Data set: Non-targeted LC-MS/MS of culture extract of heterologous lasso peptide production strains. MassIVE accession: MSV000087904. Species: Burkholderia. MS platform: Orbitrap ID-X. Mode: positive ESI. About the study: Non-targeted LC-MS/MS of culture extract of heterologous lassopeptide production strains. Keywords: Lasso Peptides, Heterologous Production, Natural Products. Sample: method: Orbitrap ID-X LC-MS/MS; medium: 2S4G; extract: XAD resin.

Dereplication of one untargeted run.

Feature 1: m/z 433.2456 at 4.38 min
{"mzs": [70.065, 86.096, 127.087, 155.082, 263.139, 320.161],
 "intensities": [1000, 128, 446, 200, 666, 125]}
Likely formula C22H32N4O5 ([M+H]+, ion C22H33N4O5+).
Peaks:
m/z 70.065 C4H8N+
m/z 86.096 C5H12N+
m/z 263.139 C14H19N2O3+ (loss of C8H14N2O2)
m/z 320.161 C16H22N3O4+ (loss of C6H11NO)

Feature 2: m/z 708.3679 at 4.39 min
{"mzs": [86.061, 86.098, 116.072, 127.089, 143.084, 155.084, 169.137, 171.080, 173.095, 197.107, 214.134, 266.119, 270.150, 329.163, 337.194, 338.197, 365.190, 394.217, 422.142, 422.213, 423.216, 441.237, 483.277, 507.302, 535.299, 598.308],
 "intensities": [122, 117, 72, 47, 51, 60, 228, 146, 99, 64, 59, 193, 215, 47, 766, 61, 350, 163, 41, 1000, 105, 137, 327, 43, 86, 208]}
Unassigned.

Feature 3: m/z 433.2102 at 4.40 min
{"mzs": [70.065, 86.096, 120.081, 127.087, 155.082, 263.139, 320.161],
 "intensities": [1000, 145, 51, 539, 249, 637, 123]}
Likely formula C21H28N4O6 ([M+H]+, ion C21H29N4O6+).
Candidates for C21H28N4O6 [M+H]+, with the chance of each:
O=C(O)C(Cc1ccccc1)NC(=O)C1CCCN1C(=O)CNC(=O)C1CC(O)CN1 (in silico), p=11%
something else, p=89%
Peaks:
m/z 70.065 C4H8N+
m/z 86.096 C5H12N+
m/z 120.081 C8H10N+
m/z 263.139 C14H19N2O3+ (loss of C7H10N2O3)
m/z 320.161 C16H22N3O4+ (loss of C5H7NO2)

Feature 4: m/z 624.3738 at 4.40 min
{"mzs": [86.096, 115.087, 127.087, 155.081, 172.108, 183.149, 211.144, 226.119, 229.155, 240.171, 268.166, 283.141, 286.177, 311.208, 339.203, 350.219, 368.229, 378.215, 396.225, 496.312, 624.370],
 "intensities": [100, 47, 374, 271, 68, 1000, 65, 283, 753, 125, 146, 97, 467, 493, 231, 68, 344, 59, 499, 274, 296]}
Likely formula C29H49N7O8 ([M+H]+, ion C29H50N7O8+). Likely class: Polypeptides.
Peaks:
m/z 86.096 C5H12N+
m/z 115.087 C5H11N2O+
m/z 172.108 C7H14N3O2+
m/z 183.149 C10H19N2O+
m/z 211.144 C11H19N2O2+
m/z 226.119 C10H16N3O3+
m/z 229.155 C11H21N2O3+
m/z 240.171 C12H22N3O2+
m/z 268.166 C13H22N3O3+
m/z 283.141 C12H19N4O4+
m/z 311.208 C15H27N4O3+
m/z 378.215 C18H28N5O4+
m/z 396.225 C18H30N5O5+
m/z 496.312 C24H42N5O6+ (loss of C5H8N2O2)
m/z 624.370 C29H50N7O8+ (precursor)

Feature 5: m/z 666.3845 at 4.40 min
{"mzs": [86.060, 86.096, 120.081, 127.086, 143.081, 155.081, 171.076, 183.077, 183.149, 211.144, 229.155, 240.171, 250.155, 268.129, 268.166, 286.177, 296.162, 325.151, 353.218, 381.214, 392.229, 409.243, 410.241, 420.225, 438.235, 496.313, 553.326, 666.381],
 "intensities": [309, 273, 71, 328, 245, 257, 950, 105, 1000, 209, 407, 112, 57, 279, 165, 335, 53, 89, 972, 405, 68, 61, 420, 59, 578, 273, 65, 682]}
Likely formula C31H51N7O9 ([M+H]+, ion C31H52N7O9+).
Peaks:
m/z 86.060 C4H8NO+
m/z 86.096 C5H12N+
m/z 120.081 C8H10N+
m/z 143.081 C6H11N2O2+
m/z 171.076 C7H11N2O3+
m/z 183.077 C8H11N2O3+
m/z 183.149 C10H19N2O+
m/z 211.144 C11H19N2O2+
m/z 229.155 C11H21N2O3+
m/z 240.171 C12H22N3O2+
m/z 250.155 C13H20N3O2+
m/z 268.129 C12H18N3O4+
m/z 268.166 C13H22N3O3+
m/z 381.214 C18H29N4O5+
m/z 409.243 C19H37O9+
m/z 410.241 C19H32N5O5+
m/z 438.235 C20H32N5O6+
m/z 496.313 C24H42N5O6+ (loss of C7H10N2O3)
m/z 666.381 C31H52N7O9+ (precursor)

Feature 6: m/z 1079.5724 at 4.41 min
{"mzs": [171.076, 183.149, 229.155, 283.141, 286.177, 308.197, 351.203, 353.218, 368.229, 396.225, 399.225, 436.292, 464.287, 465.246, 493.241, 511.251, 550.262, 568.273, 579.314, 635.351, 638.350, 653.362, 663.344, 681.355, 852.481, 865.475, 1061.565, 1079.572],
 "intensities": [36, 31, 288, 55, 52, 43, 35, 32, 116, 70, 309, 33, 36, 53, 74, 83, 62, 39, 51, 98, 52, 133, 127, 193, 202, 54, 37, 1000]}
Not annotated.

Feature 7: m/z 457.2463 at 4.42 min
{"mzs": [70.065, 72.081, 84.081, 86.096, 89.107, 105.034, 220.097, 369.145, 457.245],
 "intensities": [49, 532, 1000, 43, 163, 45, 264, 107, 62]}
Likely formula C24H32N4O5 ([M+H]+, ion C24H33N4O5+).
Peaks:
m/z 70.065 C4H8N+
m/z 72.081 C4H10N+
m/z 84.081 C5H10N+
m/z 86.096 C5H12N+
m/z 89.107 C4H13N2+
m/z 105.034 C7H5O+
m/z 220.097 C12H14NO3+
m/z 369.145 C20H21N2O5+ (loss of C4H12N2)
m/z 457.245 C24H33N4O5+ (precursor)

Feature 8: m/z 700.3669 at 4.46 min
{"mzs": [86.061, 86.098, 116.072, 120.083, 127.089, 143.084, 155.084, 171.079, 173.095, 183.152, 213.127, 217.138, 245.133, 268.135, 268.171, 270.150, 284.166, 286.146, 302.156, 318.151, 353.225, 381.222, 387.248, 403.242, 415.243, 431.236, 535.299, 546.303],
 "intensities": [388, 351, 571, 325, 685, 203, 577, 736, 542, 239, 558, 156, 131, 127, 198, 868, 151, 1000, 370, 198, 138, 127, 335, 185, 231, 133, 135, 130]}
The ion is C34H50N7O9+. Another ion of the same compound would help confirm this.
Peaks:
m/z 171.079 C10H9N3+•
m/z 173.095 C10H11N3+•
m/z 213.127 C15H17O+
m/z 245.133 C19H17+
m/z 270.150 C17H20NO2+
m/z 286.146 C20H18N2+•
m/z 353.225 C27H29+
m/z 535.299 C26H41N5O7+•
m/z 546.303 C26H40N7O6+ (loss of C8H10O3)

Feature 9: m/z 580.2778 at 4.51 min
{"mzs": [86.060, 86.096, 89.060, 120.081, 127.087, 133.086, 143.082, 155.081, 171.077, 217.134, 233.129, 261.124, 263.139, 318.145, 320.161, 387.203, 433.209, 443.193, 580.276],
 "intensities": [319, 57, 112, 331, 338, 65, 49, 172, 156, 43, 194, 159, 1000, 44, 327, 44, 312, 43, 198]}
Likely formula C30H37N5O7 ([M+H]+, ion C30H38N5O7+).
Candidates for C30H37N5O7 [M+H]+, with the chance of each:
NC(Cc1ccccc1)C(=O)N1CC(O)CC1C(=O)NCC(=O)N1CCCC1C(=O)NC(Cc1ccccc1)C(=O)O (in silico), p=20%
NC(Cc1ccccc1)C(=O)N1CCC(O)C1C(=O)NCC(=O)N1CCCC1C(=O)NC(Cc1ccccc1)C(=O)O (in silico), p=3%
something else, p=77%
Peaks:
m/z 86.060 C4H8NO+
m/z 86.096 C5H12N+
m/z 120.081 C8H10N+
m/z 143.082 C6H11N2O2+
m/z 171.077 C7H11N2O3+
m/z 217.134 C13H17N2O+
m/z 233.129 C13H17N2O2+
m/z 261.124 C14H17N2O3+
m/z 263.139 C14H19N2O3+
m/z 318.145 C16H20N3O4+
m/z 320.161 C16H22N3O4+
m/z 387.203 C20H27N4O4+ (loss of C10H11NO3)
m/z 433.209 C21H29N4O6+ (loss of C9H9NO)
m/z 443.193 C22H27N4O6+ (loss of C8H11NO)
m/z 580.276 C30H38N5O7+ (precursor)

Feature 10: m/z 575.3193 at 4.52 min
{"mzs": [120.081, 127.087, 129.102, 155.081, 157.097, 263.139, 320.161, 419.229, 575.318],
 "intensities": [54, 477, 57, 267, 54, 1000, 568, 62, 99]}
Likely formula C28H42N6O7 ([M+H]+, ion C28H43N6O7+).
Candidates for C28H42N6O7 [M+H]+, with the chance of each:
CC(C)C(NC(=O)CN)C(=O)NC(C(=O)NCC(=O)N1CCCC1C(=O)NC(Cc1ccccc1)C(=O)O)C(C)C (in silico), p=13%
CC(C)C(N)C(=O)NCC(=O)NC(C(=O)NCC(=O)N1CCCC1C(=O)NC(Cc1ccccc1)C(=O)O)C(C)C (in silico), p=4%
something else, p=83%
Peaks:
m/z 120.081 C8H10N+
m/z 129.102 C6H13N2O+
m/z 157.097 C7H13N2O2+
m/z 263.139 C14H19N2O3+
m/z 320.161 C16H22N3O4+
m/z 419.229 C21H31N4O5+ (loss of C7H12N2O2)
m/z 575.318 C28H43N6O7+ (precursor)

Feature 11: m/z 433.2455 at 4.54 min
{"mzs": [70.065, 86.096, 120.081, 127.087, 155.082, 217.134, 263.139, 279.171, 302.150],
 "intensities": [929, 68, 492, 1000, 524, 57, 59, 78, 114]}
Likely formula C22H32N4O5 ([M+H]+, ion C22H33N4O5+).
Peaks:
m/z 70.065 C4H8N+
m/z 86.096 C5H12N+
m/z 120.081 C8H10N+
m/z 217.134 C13H17N2O+
m/z 263.139 C14H19N2O3+ (loss of C8H14N2O2)
m/z 279.171 C15H23N2O3+ (loss of C7H10N2O2)
m/z 302.150 C16H20N3O3+ (loss of C6H13NO2)

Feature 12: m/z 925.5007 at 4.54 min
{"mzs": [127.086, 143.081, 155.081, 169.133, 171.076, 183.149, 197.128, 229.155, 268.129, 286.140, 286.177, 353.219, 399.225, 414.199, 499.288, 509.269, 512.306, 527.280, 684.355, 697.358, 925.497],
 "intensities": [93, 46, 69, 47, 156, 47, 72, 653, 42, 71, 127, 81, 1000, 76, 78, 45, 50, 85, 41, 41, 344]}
No annotation.

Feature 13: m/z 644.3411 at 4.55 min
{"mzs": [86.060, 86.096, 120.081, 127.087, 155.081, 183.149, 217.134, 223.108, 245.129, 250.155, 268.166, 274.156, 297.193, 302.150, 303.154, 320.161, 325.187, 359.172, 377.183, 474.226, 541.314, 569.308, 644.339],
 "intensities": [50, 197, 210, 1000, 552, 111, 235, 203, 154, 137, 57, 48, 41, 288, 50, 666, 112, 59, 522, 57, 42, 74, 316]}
The ion is C31H46N7O8+. Another ion of the same compound would help confirm this.
Peaks:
m/z 86.060 C4H8NO+
m/z 86.096 C5H12N+
m/z 120.081 C8H10N+
m/z 183.149 C10H19N2O+
m/z 217.134 C13H17N2O+
m/z 223.108 C11H15N2O3+
m/z 245.129 C14H17N2O2+
m/z 250.155 C13H20N3O2+
m/z 268.166 C13H22N3O3+
m/z 297.193 C14H25N4O3+
m/z 302.150 C16H20N3O3+
m/z 377.183 C18H25N4O5+
m/z 541.314 C28H41N6O5+ (loss of C3H5NO3)
m/z 569.308 C29H41N6O6+ (loss of C2H5NO2)
m/z 644.339 C31H46N7O8+ (precursor)

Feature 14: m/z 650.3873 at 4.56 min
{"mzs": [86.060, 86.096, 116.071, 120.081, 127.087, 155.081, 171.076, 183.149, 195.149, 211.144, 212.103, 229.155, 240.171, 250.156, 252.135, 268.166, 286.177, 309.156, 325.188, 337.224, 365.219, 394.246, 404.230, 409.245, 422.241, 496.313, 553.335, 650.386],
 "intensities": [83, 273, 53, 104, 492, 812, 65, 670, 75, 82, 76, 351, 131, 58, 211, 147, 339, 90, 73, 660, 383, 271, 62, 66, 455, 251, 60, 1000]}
Likely formula C31H51N7O8 ([M+H]+, ion C31H52N7O8+).
Peaks:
m/z 86.060 C4H8NO+
m/z 86.096 C5H12N+
m/z 116.071 C5H10NO2+
m/z 120.081 C8H10N+
m/z 171.076 C7H11N2O3+
m/z 183.149 C10H19N2O+
m/z 195.149 C11H19N2O+
m/z 211.144 C11H19N2O2+
m/z 212.103 C9H14N3O3+
m/z 229.155 C11H21N2O3+
m/z 240.171 C12H22N3O2+
m/z 250.156 C13H20N3O2+
m/z 252.135 C12H18N3O3+
m/z 268.166 C13H22N3O3+
m/z 309.156 C14H21N4O4+
m/z 325.188 C15H25N4O4+
m/z 337.224 C17H29N4O3+
m/z 365.219 C18H29N4O4+
m/z 394.246 C19H32N5O4+
m/z 409.245 C20H33N4O5+
m/z 422.241 C20H32N5O5+
m/z 496.313 C24H42N5O6+ (loss of C7H10N2O2)
m/z 553.335 C26H45N6O7+ (loss of C5H7NO)
m/z 650.386 C31H52N7O8+ (precursor)

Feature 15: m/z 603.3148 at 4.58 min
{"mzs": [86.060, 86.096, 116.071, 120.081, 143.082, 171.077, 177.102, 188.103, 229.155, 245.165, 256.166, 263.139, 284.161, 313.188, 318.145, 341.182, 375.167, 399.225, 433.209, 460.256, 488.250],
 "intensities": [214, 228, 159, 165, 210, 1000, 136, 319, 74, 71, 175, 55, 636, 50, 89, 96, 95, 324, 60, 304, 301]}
Likely formula C29H42N6O8 ([M+H]+, ion C29H43N6O8+).
Peaks:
m/z 86.060 C4H8NO+
m/z 86.096 C5H12N+
m/z 116.071 C5H10NO2+
m/z 120.081 C8H10N+
m/z 143.082 C6H11N2O2+
m/z 171.077 C7H11N2O3+
m/z 177.102 C10H13N2O+
m/z 188.103 C7H14N3O3+
m/z 229.155 C11H21N2O3+
m/z 245.165 C15H21N2O+
m/z 256.166 C12H22N3O3+
m/z 263.139 C14H19N2O3+
m/z 284.161 C13H22N3O4+
m/z 313.188 C14H25N4O4+
m/z 318.145 C16H20N3O4+
m/z 341.182 C15H25N4O5+
m/z 375.167 C18H23N4O5+
m/z 399.225 C18H31N4O6+
m/z 433.209 C21H29N4O6+ (loss of C8H14N2O2)
m/z 460.256 C23H34N5O5+ (loss of C6H9NO3)
m/z 488.250 C24H34N5O6+ (loss of C5H9NO2)

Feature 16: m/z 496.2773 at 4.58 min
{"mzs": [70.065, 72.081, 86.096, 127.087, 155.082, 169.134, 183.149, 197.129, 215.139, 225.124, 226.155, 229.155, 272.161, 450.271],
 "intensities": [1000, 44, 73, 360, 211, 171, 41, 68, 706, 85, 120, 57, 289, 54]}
Likely formula C23H37N5O7 ([M+H]+, ion C23H38N5O7+).
Peaks:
m/z 70.065 C4H8N+
m/z 72.081 C4H10N+
m/z 86.096 C5H12N+
m/z 169.134 C9H17N2O+
m/z 183.149 C10H19N2O+
m/z 197.129 C10H17N2O2+
m/z 215.139 C10H19N2O3+
m/z 225.124 C11H17N2O3+
m/z 226.155 C11H20N3O2+
m/z 229.155 C11H21N2O3+
m/z 272.161 C12H22N3O4+
m/z 450.271 C22H36N5O5+ (loss of CH2O2)

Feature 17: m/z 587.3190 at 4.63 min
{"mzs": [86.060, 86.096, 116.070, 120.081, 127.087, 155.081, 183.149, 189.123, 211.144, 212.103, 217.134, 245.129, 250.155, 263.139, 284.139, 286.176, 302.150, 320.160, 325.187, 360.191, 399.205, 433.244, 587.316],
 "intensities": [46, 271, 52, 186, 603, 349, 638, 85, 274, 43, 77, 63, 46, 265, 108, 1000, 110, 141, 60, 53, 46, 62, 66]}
Likely formula C29H42N6O7 ([M+H]+, ion C29H43N6O7+).
Candidates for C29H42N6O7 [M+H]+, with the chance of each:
CC(C)CC(NC(=O)C1CCCN1C(=O)C(Cc1ccccc1)NC(=O)C1CCCN1C(=O)CN)C(=O)NCC(=O)O (in silico), p=13%
CCC(C)C(NC(=O)C1CCCN1C(=O)C(Cc1ccccc1)NC(=O)C1CCCN1C(=O)CN)C(=O)NCC(=O)O (in silico), p=6%
something else, p=81%
Peaks:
m/z 86.060 C4H8NO+
m/z 86.096 C5H12N+
m/z 116.070 C5H10NO2+
m/z 120.081 C8H10N+
m/z 183.149 C10H19N2O+
m/z 189.123 C8H17N2O3+
m/z 211.144 C11H19N2O2+
m/z 212.103 C9H14N3O3+
m/z 217.134 C13H17N2O+
m/z 245.129 C14H17N2O2+
m/z 250.155 C13H20N3O2+
m/z 263.139 C14H19N2O3+
m/z 284.139 C16H18N3O2+
m/z 286.176 C13H24N3O4+
m/z 302.150 C16H20N3O3+
m/z 320.160 C16H22N3O4+
m/z 325.187 C15H25N4O4+
m/z 360.191 C19H26N3O4+
m/z 433.244 C22H33N4O5+ (loss of C7H10N2O2)
m/z 587.316 C29H43N6O7+ (precursor)

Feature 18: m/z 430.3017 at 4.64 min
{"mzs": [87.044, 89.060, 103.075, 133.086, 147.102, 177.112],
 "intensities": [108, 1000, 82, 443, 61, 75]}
Likely formula C19H40O9 ([M+NH4]+, ion C19H44NO9+).
Peaks:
m/z 87.044 C4H7O2+
m/z 89.060 C4H9O2+
m/z 103.075 C5H11O2+
m/z 133.086 C6H13O3+
m/z 147.102 C7H15O3+
m/z 177.112 C8H17O4+

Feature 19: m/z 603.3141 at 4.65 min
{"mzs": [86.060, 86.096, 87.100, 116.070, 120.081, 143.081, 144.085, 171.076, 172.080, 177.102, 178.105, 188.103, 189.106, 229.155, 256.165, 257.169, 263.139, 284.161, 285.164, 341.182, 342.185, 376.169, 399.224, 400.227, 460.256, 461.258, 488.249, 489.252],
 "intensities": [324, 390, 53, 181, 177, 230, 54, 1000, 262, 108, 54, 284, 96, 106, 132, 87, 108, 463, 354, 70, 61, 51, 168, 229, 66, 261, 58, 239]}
Likely formula C29H42N6O8 ([M+H]+, ion C29H43N6O8+).
Peaks:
m/z 86.060 C4H8NO+
m/z 86.096 C5H12N+
m/z 116.070 C5H10NO2+
m/z 120.081 C8H10N+
m/z 143.081 C6H11N2O2+
m/z 171.076 C7H11N2O3+
m/z 177.102 C10H13N2O+
m/z 188.103 C7H14N3O3+
m/z 229.155 C11H21N2O3+
m/z 256.165 C12H22N3O3+
m/z 263.139 C14H19N2O3+
m/z 284.161 C13H22N3O4+
m/z 285.164 C22H21+
m/z 341.182 C15H25N4O5+
m/z 399.224 C18H31N4O6+
m/z 460.256 C23H34N5O5+ (loss of C6H9NO3)
m/z 488.249 C24H34N5O6+ (loss of C5H9NO2)

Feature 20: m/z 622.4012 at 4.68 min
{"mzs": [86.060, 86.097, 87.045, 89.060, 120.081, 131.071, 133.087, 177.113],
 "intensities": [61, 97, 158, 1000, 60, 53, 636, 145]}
Likely formula C27H56O14 ([M+NH4]+, ion C27H60NO14+).
Candidates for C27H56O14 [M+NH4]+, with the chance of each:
COCCOCCOCCOCCOCCOCCOCCOCCOCCOCCOCCOCCOCCO, p=30%
CC(O)COCCOCCOCCOCCOCCOCCOCCOCCOCCOCCOCCOCCO (in silico), p=4%
something else, p=66%
Peaks:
m/z 87.045 C4H7O2+
m/z 89.060 C4H9O2+
m/z 131.071 C6H11O3+
m/z 133.087 C6H13O3+

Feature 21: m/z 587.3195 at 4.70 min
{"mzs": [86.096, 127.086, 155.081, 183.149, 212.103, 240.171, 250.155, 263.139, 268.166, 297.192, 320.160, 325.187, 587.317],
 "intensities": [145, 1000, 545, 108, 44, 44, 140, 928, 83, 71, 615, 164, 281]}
Likely formula C29H42N6O7 ([M+H]+, ion C29H43N6O7+).
Candidates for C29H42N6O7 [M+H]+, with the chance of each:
CC(C)CC(NC(=O)C1CCCN1C(=O)CN)C(=O)NCC(=O)N1CCCC1C(=O)NC(Cc1ccccc1)C(=O)O (in silico), p=12%
something else, p=88%
Peaks:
m/z 86.096 C5H12N+
m/z 183.149 C10H19N2O+
m/z 212.103 C9H14N3O3+
m/z 240.171 C12H22N3O2+
m/z 250.155 C13H20N3O2+
m/z 263.139 C14H19N2O3+
m/z 268.166 C13H22N3O3+
m/z 320.160 C16H22N3O4+
m/z 325.187 C15H25N4O4+
m/z 587.317 C29H43N6O7+ (precursor)

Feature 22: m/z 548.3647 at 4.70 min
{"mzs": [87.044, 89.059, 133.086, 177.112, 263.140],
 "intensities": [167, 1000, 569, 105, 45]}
Likely formula C24H50O12 ([M+NH4]+, ion C24H54NO12+).
Candidates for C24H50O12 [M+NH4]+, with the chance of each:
CCOCCOCCOCCOCCOCCOCCOCCOCCOCCOCCOCCO (in silico), p=13%
something else, p=87%
Peaks:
m/z 87.044 C4H7O2+
m/z 89.059 C4H9O2+
m/z 133.086 C6H13O3+
m/z 177.112 C8H17O4+
